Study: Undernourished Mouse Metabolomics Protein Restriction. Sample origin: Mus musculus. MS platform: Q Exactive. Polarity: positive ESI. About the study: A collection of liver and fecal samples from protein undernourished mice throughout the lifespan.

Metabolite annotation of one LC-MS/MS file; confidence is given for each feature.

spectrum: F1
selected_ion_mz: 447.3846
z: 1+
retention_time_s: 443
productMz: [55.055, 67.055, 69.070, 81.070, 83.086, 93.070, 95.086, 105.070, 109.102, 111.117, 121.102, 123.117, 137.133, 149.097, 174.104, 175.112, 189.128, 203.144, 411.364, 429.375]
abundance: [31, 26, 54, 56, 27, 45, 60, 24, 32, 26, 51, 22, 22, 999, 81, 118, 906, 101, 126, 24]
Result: Ion formula C29H51O3+; adduct and structure open. Likely class: Prenol lipids. (p = 1.00).
Peaks: 411.364 C29H47O+ loss of 2 H2O; 203.144 C14H19O+; 189.128 C13H17O+; 175.112 C12H15O+; 149.097 C10H13O+; 121.102 C9H13+; 95.086 C7H11+; 93.070 C7H9+; 81.070 C6H9+; 69.070 C5H9+

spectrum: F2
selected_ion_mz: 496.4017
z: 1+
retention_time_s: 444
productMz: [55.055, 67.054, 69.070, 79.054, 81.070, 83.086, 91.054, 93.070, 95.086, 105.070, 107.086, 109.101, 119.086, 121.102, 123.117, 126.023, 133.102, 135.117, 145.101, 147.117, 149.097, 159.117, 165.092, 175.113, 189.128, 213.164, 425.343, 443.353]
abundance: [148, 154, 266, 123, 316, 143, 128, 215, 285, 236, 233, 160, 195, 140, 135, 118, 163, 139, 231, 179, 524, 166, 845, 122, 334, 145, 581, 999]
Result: Ion C29H54NO5+, likely [M+NH4]+ of C29H50O5; structure open. (p = 0.96).
Peaks: 443.353 C29H47O3+ loss of 2 H2O + NH3; 425.343 C29H45O2+ loss of H9NO3; 213.164 C16H21+; 189.128 C13H17O+; 175.113 C12H15O+; 165.092 C10H13O2+; 159.117 C12H15+; 149.097 C10H13O+; 147.117 C11H15+; 145.101 C11H13+; 135.117 C10H15+; 133.102 C10H13+; 123.117 C9H15+; 121.102 C9H13+; 119.086 C9H11+; 109.101 C8H13+; 107.086 C8H11+; 105.070 C8H9+; 95.086 C7H11+; 93.070 C7H9+; 91.054 C7H7+; 83.086 C6H11+; 81.070 C6H9+; 79.054 C6H7+; 69.070 C5H9+; 67.054 C5H7+; 55.055 C4H7+

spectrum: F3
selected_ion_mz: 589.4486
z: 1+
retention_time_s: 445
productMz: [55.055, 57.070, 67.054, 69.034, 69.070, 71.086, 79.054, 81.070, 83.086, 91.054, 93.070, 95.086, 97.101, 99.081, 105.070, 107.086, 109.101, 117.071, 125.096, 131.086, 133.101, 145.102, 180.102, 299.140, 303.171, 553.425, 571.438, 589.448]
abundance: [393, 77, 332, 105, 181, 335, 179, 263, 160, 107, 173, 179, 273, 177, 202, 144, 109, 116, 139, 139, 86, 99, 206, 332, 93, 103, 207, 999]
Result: Ion formula C36H61O6+; adduct and structure open. (p = 0.97).
Peaks: 589.448 C36H61O6+ (precursor); 571.438 C36H59O5+ loss of H2O; 553.425 C36H57O4+ loss of 2 H2O; 145.102 C11H13+; 133.101 C10H13+; 131.086 C10H11+; 125.096 C8H13O+; 117.071 C9H9+; 109.101 C8H13+; 107.086 C8H11+; 105.070 C8H9+; 99.081 C6H11O+; 97.101 C7H13+; 95.086 C7H11+; 93.070 C7H9+; 91.054 C7H7+; 83.086 C6H11+; 81.070 C6H9+; 79.054 C6H7+; 71.086 C5H11+; 69.070 C5H9+; 69.034 C4H5O+; 67.054 C5H7+; 57.070 C4H9+; 55.055 C4H7+
